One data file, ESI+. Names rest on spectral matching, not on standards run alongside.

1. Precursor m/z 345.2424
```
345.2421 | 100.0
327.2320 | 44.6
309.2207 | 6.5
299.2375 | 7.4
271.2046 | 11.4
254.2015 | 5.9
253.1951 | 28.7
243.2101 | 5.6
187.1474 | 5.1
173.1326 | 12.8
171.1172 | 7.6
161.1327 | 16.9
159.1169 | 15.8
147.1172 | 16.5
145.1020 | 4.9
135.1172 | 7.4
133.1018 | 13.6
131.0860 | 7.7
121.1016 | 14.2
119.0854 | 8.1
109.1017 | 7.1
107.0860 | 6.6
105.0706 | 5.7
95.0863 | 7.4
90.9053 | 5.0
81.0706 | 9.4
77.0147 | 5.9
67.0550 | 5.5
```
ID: The ion is C22H33O3+. Observed at 3.5 min.
Possible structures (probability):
  17% Dinorhyocholic acid, CC(C(=O)O)C1CCC2C3C(O)C(O)C4CC(O)CCC4(C)C3CCC12C as [M+H-2H2O]+
  9% CC1C(=O)OC2CC3C4CCC5CC6OC6CC5(C)C4CCC3(C)C21 as [M+H]+
  7% CC1C(=O)OC2CC3C4CCC5CC(O)C(O)CC5(C)C4CCC3(C)C21 as [M+H-H2O]+
  4% CC(C(=O)O)C1CCC2C3CC(=O)C45CC4CCC5(C)C3CCC12C as [M+H]+
  4% CC1C(=O)OC2CC3C4CCC5CC(=O)CCC5(C)C4CCC3(C)C21 as [M+H]+
  59% other

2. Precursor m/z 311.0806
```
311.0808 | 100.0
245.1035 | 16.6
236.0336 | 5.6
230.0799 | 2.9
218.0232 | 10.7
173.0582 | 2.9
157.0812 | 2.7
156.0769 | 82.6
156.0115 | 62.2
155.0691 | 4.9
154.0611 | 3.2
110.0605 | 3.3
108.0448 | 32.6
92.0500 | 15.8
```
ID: Putatively Sulfadimethoxine (C12H14N4O4S, [M+H]+): COc1cc(NS(=O)(=O)c2ccc(N)cc2)nc(OC)n1 Alternative with the same formula: Sulfadoxine (COc1ncnc(NS(=O)(=O)c2ccc(N)cc2)c1OC). Compound class: Benzenoids > Benzene and substituted derivatives. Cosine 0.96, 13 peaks. Observed at 3.6 min.

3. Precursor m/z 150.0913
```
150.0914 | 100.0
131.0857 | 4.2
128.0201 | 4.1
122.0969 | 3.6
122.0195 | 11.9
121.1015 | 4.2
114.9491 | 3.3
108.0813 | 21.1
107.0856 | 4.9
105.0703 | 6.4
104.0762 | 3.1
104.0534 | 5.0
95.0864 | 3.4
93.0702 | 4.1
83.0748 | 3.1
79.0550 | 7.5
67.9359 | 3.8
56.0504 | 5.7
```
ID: The ion is C9H12NO+. Observed at 3.6 min.

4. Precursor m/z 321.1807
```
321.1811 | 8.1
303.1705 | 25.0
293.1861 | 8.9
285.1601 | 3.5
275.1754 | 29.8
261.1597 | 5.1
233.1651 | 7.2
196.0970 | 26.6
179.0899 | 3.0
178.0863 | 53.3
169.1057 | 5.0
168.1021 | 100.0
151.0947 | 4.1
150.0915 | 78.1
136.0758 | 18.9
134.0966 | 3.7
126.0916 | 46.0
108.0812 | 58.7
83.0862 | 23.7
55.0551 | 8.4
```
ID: C17H25N2O4+; most likely C17H24N2O4 as [M+H]+. No structure assigned. Observed at 3.7 min.

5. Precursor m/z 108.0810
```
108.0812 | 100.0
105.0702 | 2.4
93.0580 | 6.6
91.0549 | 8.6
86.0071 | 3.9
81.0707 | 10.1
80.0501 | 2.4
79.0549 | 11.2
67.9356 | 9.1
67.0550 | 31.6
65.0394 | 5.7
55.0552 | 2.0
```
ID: The ion is C7H10N+. Observed at 3.7 min.

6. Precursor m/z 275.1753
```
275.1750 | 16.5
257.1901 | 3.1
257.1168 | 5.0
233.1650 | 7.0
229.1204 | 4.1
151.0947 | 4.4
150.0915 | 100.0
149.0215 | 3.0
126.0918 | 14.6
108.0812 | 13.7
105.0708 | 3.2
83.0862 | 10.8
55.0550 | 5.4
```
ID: Tentative composition C16H23N2O2+. Observed at 3.7 min.

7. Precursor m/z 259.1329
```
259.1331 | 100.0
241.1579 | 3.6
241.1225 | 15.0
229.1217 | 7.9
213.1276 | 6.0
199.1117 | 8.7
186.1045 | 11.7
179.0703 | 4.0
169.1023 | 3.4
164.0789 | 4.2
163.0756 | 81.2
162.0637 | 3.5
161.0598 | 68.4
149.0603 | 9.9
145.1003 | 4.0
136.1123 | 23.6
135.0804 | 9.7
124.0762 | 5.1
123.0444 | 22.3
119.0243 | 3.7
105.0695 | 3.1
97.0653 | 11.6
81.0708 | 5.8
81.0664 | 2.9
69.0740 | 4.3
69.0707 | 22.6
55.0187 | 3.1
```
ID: The ion is C16H19O3+. Observed at 3.7 min.

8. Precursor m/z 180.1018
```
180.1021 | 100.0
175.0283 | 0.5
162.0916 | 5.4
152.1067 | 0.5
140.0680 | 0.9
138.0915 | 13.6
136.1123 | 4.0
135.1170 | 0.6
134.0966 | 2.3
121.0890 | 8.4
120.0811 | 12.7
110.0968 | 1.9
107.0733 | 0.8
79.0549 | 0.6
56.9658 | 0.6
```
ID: The ion is C10H14NO2+. Observed at 3.7 min.

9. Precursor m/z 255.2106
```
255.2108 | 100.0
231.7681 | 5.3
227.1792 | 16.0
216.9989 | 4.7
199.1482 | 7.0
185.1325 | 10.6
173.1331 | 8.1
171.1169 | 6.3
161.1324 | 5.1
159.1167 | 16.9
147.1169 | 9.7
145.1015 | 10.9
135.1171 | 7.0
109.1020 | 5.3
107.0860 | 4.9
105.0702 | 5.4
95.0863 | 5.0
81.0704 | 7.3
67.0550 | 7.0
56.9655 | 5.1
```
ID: The ion is C19H27+. Observed at 3.7 min.

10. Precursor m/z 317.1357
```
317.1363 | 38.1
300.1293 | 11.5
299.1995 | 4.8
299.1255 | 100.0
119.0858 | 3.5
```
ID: C16H22NaO5+; most likely C16H22O5 as [M+Na]+. No structure assigned. Observed at 3.7 min.

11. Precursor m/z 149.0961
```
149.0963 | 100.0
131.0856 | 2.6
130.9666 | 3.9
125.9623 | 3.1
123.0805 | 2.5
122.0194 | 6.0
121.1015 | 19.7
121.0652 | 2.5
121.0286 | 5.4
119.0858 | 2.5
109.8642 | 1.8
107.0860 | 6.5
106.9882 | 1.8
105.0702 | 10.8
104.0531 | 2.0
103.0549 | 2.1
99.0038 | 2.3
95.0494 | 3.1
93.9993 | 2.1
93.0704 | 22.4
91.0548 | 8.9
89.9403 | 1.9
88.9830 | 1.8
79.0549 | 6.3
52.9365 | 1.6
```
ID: The ion is C10H13O+. Observed at 3.7 min.

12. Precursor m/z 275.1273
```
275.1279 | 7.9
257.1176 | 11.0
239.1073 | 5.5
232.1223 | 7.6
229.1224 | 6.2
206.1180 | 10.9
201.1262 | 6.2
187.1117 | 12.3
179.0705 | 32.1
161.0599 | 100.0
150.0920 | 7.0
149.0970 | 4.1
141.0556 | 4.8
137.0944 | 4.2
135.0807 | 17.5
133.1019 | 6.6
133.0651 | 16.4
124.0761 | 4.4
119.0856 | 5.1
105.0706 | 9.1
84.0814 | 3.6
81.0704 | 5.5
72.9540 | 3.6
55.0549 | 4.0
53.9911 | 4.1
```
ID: The ion is C16H19O4+. Observed at 3.7 min.

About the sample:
Sample origin: Rattus norvegicus
MS platform: Q Exactive
Study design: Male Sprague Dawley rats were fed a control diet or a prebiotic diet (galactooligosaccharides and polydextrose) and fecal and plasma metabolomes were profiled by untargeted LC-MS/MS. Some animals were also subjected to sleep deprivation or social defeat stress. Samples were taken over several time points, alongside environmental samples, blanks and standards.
This injection: method: C18 reverse phase, positive mode, Q Exactive; treatment: prebiotic diet (GOS and polydextrose); extract: methanol-water methanol-water (1:1); sleep: sleep deprivation; time: time point 4; strain: Sprague Dawley; latitude and longitude as deposited: 42.06 N, 87.67 W; material: feces
Data set: ONR Primary - Stool and Plasma
